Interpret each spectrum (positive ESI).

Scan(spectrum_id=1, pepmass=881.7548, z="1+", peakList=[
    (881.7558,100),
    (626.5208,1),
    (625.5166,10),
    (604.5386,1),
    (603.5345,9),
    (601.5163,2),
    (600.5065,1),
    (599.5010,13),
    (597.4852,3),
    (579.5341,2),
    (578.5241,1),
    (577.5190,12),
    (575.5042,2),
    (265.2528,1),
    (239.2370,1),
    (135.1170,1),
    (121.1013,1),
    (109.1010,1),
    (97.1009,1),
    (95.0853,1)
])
Likely formula C55H102O6 ([M+Na]+, ion C55H102NaO6+). Class: Glycerolipids. Estimated probability 0.96. RT = 28.3 min.
Annotated peaks: 95.0853 C7H11+; 97.1009 C7H13+; 109.1010 C8H13+; 121.1013 C9H13+; 135.1170 C10H15+; 239.2370 C16H31O+; 265.2528 C18H33O+; 575.5042 C37H67O4+; 597.4852 C37H66NaO4+; 599.5010 C37H68NaO4+; 601.5163 C37H70NaO4+; 625.5166 C39H70NaO4+; 881.7558 C55H102NaO6+ (precursor)

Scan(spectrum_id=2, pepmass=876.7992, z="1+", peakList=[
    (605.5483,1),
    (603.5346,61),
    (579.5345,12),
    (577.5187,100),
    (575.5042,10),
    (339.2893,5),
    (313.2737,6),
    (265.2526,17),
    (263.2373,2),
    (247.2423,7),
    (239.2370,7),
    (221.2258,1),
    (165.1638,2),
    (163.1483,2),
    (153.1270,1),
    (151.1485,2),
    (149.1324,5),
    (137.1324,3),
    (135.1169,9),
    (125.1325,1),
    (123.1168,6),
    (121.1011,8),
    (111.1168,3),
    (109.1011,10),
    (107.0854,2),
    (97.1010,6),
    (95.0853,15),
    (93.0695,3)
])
triacylglycerol; TG 52:2; C55H102O6; [M+NH4]+. RT = 28.3 min.
Annotated peaks: 95.0853 C7H11+; 97.1010 C7H13+; 109.1011 C8H13+; 121.1011 C9H13+; 123.1168 C9H15+; 135.1169 C10H15+; 149.1324 C11H17+; 239.2370 C16H31O+; 247.2423 C18H31+; 265.2526 C18H33O+; 313.2737 C19H37O3+; 339.2893 C21H39O3+; 575.5042 C37H67O4+; 577.5187 C37H69O4+; 579.5345 C37H71O4+; 603.5346 C39H71O4+

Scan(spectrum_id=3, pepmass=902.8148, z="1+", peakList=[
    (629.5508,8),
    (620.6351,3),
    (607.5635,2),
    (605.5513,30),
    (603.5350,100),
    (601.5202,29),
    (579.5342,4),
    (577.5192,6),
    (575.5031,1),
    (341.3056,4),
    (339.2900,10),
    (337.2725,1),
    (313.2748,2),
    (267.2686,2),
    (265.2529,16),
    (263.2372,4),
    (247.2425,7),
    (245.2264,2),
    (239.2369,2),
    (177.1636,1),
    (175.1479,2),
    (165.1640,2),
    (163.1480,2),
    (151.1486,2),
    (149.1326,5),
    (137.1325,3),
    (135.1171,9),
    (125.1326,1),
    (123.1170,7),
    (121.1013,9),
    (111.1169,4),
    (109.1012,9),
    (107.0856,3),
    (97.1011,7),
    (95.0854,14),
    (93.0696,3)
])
[M+NH4]+ of TG 54:3, C57H104O6 (rule-based lipid annotation). RT = 28.4 min.
Annotated peaks: 95.0854 C7H11+; 97.1011 C7H13+; 109.1012 C8H13+; 111.1169 C8H15+; 121.1013 C9H13+; 123.1170 C9H15+; 135.1171 C10H15+; 149.1326 C11H17+; 247.2425 C18H31+; 263.2372 C18H31O+; 265.2529 C18H33O+; 339.2900 C21H39O3+; 341.3056 C21H41O3+; 577.5192 C37H69O4+; 601.5202 C39H69O4+; 603.5350 C39H71O4+; 605.5513 C39H73O4+; 629.5508 C41H73O4+

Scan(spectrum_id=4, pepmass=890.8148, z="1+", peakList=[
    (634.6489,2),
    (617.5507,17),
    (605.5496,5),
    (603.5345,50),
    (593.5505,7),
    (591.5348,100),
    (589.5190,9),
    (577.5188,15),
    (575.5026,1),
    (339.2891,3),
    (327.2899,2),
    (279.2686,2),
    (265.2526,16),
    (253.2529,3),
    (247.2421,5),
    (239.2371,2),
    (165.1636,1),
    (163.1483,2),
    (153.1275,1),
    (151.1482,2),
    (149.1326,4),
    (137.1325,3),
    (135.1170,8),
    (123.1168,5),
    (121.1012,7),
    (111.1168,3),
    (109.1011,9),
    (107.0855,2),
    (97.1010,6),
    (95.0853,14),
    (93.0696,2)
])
Level 3: TG 53:2 | C56H104O6 | [M+NH4]+. RT = 28.4 min.
Annotated peaks: 95.0853 C7H11+; 97.1010 C7H13+; 109.1011 C8H13+; 121.1012 C9H13+; 123.1168 C9H15+; 135.1170 C10H15+; 149.1326 C11H17+; 247.2421 C18H31+; 265.2526 C18H33O+; 577.5188 C37H69O4+; 589.5190 C38H69O4+; 591.5348 C38H71O4+; 593.5505 C38H73O4+; 603.5345 C39H71O4+; 605.5496 C39H73O4+; 617.5507 C40H73O4+

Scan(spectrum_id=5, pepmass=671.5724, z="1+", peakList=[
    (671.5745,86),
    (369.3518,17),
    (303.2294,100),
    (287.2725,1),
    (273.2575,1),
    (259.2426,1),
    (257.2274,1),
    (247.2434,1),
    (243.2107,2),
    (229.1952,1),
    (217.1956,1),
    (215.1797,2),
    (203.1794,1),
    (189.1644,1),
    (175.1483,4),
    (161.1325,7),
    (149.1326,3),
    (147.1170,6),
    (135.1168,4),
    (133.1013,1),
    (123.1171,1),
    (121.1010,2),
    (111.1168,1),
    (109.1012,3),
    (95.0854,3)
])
[M+Na]+ of C45H76O2. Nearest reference: CE 18:2; the fit is partial. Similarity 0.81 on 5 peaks. RT = 28.5 min.
Annotated peaks: 121.1010 C9H13+; 161.1325 C12H17+; 259.2426 C19H31+; 303.2294 C18H32NaO2+; 369.3518 C27H45+; 671.5745 C45H76NaO2+ (precursor)

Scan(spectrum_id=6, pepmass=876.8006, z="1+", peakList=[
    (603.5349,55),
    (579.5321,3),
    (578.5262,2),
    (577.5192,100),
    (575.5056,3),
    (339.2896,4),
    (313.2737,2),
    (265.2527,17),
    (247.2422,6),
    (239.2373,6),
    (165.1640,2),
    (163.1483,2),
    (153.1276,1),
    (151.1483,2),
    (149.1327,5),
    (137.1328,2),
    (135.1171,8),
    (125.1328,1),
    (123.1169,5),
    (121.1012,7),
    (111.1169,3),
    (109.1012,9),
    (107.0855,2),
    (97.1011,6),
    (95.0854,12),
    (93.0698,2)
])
triacylglycerol; TG 52:2; C55H102O6; [M+NH4]+. RT = 28.5 min.
Annotated peaks: 95.0854 C7H11+; 97.1011 C7H13+; 109.1012 C8H13+; 121.1012 C9H13+; 123.1169 C9H15+; 135.1171 C10H15+; 149.1327 C11H17+; 239.2373 C16H31O+; 247.2422 C18H31+; 265.2527 C18H33O+; 577.5192 C37H69O4+; 603.5349 C39H71O4+

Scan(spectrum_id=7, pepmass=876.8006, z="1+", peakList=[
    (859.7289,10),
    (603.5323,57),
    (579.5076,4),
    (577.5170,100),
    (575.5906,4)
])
Lipid: TG 52:2 (C55H102O6, [M+NH4]+). RT = 28.5 min.
Annotated peaks: 577.5170 C37H69O4+

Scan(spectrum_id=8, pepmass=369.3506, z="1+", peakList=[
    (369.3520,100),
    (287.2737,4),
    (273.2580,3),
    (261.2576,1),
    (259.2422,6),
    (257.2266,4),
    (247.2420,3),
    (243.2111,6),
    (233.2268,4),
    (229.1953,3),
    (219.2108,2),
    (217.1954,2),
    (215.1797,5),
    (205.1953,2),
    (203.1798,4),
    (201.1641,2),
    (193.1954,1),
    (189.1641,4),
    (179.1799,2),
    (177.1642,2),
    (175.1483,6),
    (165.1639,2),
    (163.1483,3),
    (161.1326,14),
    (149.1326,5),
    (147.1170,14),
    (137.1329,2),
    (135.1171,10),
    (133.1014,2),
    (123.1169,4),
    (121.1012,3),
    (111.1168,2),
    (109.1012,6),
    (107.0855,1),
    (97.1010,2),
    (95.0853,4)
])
Ion formula C27H45+; adduct and structure open. Estimated probability 1.00. RT = 28.6 min.
Annotated peaks: 95.0853 C7H11+; 97.1010 C7H13+; 107.0855 C8H11+; 109.1012 C8H13+; 111.1168 C8H15+; 121.1012 C9H13+; 123.1169 C9H15+; 133.1014 C10H13+; 135.1171 C10H15+; 137.1329 C10H17+; 147.1170 C11H15+; 149.1326 C11H17+; 161.1326 C12H17+; 163.1483 C12H19+; 165.1639 C12H21+; 175.1483 C13H19+; 177.1642 C13H21+; 179.1799 C13H23+; 189.1641 C14H21+; 193.1954 C14H25+; 201.1641 C15H21+; 203.1798 C15H23+; 205.1953 C15H25+; 215.1797 C16H23+; 217.1954 C16H25+; 219.2108 C16H27+; 229.1953 C17H25+; 233.2268 C17H29+; 243.2111 C18H27+; 247.2420 C18H31+; 257.2266 C19H29+; 259.2422 C19H31+; 261.2576 C19H33+; 273.2580 C20H33+; 287.2737 C21H35+; 369.3520 C27H45+ (precursor)

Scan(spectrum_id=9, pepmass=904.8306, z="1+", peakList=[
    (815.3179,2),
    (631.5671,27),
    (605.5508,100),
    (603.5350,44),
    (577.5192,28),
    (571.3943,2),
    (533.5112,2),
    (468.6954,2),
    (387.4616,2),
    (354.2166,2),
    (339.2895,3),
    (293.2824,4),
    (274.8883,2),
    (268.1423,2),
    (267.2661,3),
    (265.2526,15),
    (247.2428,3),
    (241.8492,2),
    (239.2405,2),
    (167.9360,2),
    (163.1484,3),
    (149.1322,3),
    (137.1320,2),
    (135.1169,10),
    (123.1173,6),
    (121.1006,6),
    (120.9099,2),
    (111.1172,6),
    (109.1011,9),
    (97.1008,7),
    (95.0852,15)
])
[M+NH4]+ of TG 54:2, C57H106O6 (rule-based lipid annotation). RT = 28.6 min.
Annotated peaks: 95.0852 C7H11+; 97.1008 C7H13+; 109.1011 C8H13+; 111.1172 C8H15+; 121.1006 C9H13+; 123.1173 C9H15+; 135.1169 C10H15+; 265.2526 C18H33O+; 577.5192 C37H69O4+; 603.5350 C39H71O4+; 605.5508 C39H73O4+; 631.5671 C41H75O4+

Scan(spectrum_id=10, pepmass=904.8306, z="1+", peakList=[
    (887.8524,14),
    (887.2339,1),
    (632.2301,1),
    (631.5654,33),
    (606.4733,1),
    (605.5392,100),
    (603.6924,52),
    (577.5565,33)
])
Ion formula C57H110NO6+; adduct and structure open. Class: Glycerolipids. Estimated probability 0.99. RT = 28.6 min.
Annotated peaks: 577.5565 C38H73O3+; 605.5392 C38H71NO4+•; 631.5654 C41H75O4+

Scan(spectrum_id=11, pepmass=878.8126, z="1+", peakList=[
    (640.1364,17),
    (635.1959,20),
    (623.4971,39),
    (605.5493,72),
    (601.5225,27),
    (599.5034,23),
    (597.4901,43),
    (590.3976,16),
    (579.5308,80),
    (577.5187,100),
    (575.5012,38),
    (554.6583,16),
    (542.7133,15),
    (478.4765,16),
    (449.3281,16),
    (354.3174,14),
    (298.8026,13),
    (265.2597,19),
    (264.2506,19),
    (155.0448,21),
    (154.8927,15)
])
[M+NH4]+ of TG 52:1, C55H104O6 (rule-based lipid annotation). RT = 28.6 min.
Annotated peaks: 449.3281 C27H45O5+; 577.5187 C37H69O4+; 605.5493 C39H73O4+

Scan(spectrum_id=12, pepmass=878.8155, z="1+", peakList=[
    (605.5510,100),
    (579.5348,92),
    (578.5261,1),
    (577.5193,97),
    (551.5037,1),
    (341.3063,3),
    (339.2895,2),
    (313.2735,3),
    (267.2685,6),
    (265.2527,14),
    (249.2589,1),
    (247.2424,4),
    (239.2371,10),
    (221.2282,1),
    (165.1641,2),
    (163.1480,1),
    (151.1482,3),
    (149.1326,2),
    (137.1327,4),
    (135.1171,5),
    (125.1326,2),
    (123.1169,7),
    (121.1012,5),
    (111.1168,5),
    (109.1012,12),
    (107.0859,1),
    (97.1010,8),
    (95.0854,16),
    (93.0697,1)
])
triacylglycerol; TG 52:1; C55H104O6; [M+NH4]+. RT = 28.7 min.
Annotated peaks: 95.0854 C7H11+; 97.1010 C7H13+; 109.1012 C8H13+; 111.1168 C8H15+; 121.1012 C9H13+; 123.1169 C9H15+; 135.1171 C10H15+; 137.1327 C10H17+; 239.2371 C16H31O+; 247.2424 C18H31+; 265.2527 C18H33O+; 267.2685 C18H35O+; 577.5193 C37H69O4+; 579.5348 C37H71O4+; 605.5510 C39H73O4+

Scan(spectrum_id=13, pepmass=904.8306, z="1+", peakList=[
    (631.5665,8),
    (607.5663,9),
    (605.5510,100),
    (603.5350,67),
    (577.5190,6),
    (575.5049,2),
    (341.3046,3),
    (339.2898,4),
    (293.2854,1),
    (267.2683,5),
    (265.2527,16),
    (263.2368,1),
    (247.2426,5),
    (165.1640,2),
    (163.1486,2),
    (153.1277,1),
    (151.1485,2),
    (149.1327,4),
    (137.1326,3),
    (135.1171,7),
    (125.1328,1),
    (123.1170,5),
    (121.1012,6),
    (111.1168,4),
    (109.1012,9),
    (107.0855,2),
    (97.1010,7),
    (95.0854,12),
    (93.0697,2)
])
Level 3: TG 54:2 | C57H106O6 | [M+NH4]+. RT = 28.7 min.
Annotated peaks: 95.0854 C7H11+; 97.1010 C7H13+; 109.1012 C8H13+; 121.1012 C9H13+; 123.1170 C9H15+; 135.1171 C10H15+; 247.2426 C18H31+; 265.2527 C18H33O+; 267.2683 C18H35O+; 577.5190 C37H69O4+; 603.5350 C39H71O4+; 605.5510 C39H73O4+; 607.5663 C39H75O4+; 631.5665 C41H75O4+

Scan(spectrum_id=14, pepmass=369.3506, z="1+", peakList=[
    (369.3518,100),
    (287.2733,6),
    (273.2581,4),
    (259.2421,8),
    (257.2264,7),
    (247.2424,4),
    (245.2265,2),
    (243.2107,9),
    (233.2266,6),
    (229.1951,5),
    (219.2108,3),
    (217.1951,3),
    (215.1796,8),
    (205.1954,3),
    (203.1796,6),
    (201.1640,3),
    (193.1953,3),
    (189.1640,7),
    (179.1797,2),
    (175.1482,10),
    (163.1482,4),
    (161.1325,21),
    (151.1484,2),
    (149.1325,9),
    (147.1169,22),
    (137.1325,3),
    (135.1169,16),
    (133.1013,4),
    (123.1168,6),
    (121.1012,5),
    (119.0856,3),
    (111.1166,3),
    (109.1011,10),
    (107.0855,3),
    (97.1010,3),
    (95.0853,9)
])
Ion formula C27H45+; adduct and structure open. Class: Steroids and steroid derivatives. Estimated probability 1.00. RT = 28.7 min.
Annotated peaks: 95.0853 C7H11+; 97.1010 C7H13+; 107.0855 C8H11+; 109.1011 C8H13+; 111.1166 C8H15+; 119.0856 C9H11+; 121.1012 C9H13+; 123.1168 C9H15+; 133.1013 C10H13+; 135.1169 C10H15+; 137.1325 C10H17+; 147.1169 C11H15+; 149.1325 C11H17+; 151.1484 C11H19+; 161.1325 C12H17+; 163.1482 C12H19+; 175.1482 C13H19+; 179.1797 C13H23+; 189.1640 C14H21+; 193.1953 C14H25+; 201.1640 C15H21+; 203.1796 C15H23+; 205.1954 C15H25+; 215.1796 C16H23+; 217.1951 C16H25+; 219.2108 C16H27+; 229.1951 C17H25+; 233.2266 C17H29+; 243.2107 C18H27+; 245.2265 C18H29+; 247.2424 C18H31+; 257.2264 C19H29+; 259.2421 C19H31+; 273.2581 C20H33+; 287.2733 C21H35+; 369.3518 C27H45+ (precursor)

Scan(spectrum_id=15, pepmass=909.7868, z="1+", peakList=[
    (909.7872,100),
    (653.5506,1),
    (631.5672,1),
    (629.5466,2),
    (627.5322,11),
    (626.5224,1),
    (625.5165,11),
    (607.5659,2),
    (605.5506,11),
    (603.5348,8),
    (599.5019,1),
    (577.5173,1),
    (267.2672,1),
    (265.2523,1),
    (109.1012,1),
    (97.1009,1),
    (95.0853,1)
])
Likely formula C57H106O6 ([M+Na]+, ion C57H106NaO6+). Class: Glycerolipids. Estimated probability 0.99. RT = 28.8 min.
Annotated peaks: 95.0853 C7H11+; 97.1009 C7H13+; 109.1012 C8H13+; 265.2523 C18H33O+; 267.2672 C18H35O+; 625.5165 C39H70NaO4+; 627.5322 C39H72NaO4+; 629.5466 C39H74NaO4+; 631.5672 C41H75O4+; 653.5506 C41H74NaO4+; 909.7872 C57H106NaO6+ (precursor)

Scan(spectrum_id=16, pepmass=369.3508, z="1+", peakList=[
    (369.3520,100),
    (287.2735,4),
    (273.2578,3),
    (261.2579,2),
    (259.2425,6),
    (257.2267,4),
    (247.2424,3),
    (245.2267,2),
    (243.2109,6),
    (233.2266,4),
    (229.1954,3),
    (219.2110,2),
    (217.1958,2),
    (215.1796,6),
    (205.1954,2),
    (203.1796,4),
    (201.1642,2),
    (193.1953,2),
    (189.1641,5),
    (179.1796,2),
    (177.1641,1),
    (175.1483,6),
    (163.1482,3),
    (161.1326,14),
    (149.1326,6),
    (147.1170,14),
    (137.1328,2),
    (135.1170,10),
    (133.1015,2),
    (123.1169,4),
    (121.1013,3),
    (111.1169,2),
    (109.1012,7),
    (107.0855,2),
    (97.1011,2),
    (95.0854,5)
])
Ion formula C27H45+; adduct and structure open. Class: Steroids and steroid derivatives. Estimated probability 1.00. RT = 28.9 min.
Annotated peaks: 95.0854 C7H11+; 97.1011 C7H13+; 107.0855 C8H11+; 109.1012 C8H13+; 111.1169 C8H15+; 121.1013 C9H13+; 123.1169 C9H15+; 133.1015 C10H13+; 135.1170 C10H15+; 137.1328 C10H17+; 147.1170 C11H15+; 149.1326 C11H17+; 161.1326 C12H17+; 163.1482 C12H19+; 175.1483 C13H19+; 177.1641 C13H21+; 179.1796 C13H23+; 189.1641 C14H21+; 193.1953 C14H25+; 201.1642 C15H21+; 203.1796 C15H23+; 205.1954 C15H25+; 215.1796 C16H23+; 217.1958 C16H25+; 219.2110 C16H27+; 229.1954 C17H25+; 233.2266 C17H29+; 243.2109 C18H27+; 245.2267 C18H29+; 247.2424 C18H31+; 257.2267 C19H29+; 259.2425 C19H31+; 261.2579 C19H33+; 273.2578 C20H33+; 287.2735 C21H35+; 369.3520 C27H45+ (precursor)

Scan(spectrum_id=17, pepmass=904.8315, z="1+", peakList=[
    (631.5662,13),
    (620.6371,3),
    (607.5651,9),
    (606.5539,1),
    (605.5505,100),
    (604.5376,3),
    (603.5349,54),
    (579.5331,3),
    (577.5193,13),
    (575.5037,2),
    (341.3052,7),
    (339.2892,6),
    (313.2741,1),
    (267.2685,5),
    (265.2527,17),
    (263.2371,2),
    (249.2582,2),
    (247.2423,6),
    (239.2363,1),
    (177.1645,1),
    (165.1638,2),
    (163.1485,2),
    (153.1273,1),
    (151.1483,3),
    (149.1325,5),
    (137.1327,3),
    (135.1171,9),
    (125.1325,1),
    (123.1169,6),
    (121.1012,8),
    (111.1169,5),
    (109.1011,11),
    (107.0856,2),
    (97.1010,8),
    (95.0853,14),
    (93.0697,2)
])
triacylglycerol; TG 54:2; C57H106O6; [M+NH4]+. RT = 28.9 min.
Annotated peaks: 95.0853 C7H11+; 97.1010 C7H13+; 109.1011 C8H13+; 111.1169 C8H15+; 121.1012 C9H13+; 123.1169 C9H15+; 135.1171 C10H15+; 149.1325 C11H17+; 247.2423 C18H31+; 265.2527 C18H33O+; 267.2685 C18H35O+; 339.2892 C21H39O3+; 341.3052 C21H41O3+; 577.5193 C37H69O4+; 603.5349 C39H71O4+; 605.5505 C39H73O4+; 607.5651 C39H75O4+; 631.5662 C41H75O4+

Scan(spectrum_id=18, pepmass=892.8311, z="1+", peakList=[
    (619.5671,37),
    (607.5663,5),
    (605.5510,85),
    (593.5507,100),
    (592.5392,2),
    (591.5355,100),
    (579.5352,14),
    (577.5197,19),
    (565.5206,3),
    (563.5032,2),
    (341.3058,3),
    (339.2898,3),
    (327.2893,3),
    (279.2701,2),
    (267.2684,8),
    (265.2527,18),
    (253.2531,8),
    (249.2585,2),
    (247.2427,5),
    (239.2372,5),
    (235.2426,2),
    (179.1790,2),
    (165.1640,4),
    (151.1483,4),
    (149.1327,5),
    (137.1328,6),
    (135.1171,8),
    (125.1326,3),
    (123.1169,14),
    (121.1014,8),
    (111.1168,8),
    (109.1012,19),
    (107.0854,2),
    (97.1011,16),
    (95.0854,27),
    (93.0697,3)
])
triacylglycerol; TG 53:1; C56H106O6; [M+NH4]+. RT = 29.0 min.
Annotated peaks: 95.0854 C7H11+; 97.1011 C7H13+; 109.1012 C8H13+; 111.1168 C8H15+; 121.1014 C9H13+; 123.1169 C9H15+; 135.1171 C10H15+; 137.1328 C10H17+; 149.1327 C11H17+; 239.2372 C16H31O+; 247.2427 C18H31+; 253.2531 C17H33O+; 265.2527 C18H33O+; 267.2684 C18H35O+; 577.5197 C37H69O4+; 579.5352 C37H71O4+; 591.5355 C38H71O4+; 593.5507 C38H73O4+; 605.5510 C39H73O4+; 607.5663 C39H75O4+; 619.5671 C40H75O4+

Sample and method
Source: Homo sapiens
Acquired on: LTQ Velos ETD
Method: LC-MS/MS lipidomics positive mode
Clinical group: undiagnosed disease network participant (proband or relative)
Material: blood plasma
Project: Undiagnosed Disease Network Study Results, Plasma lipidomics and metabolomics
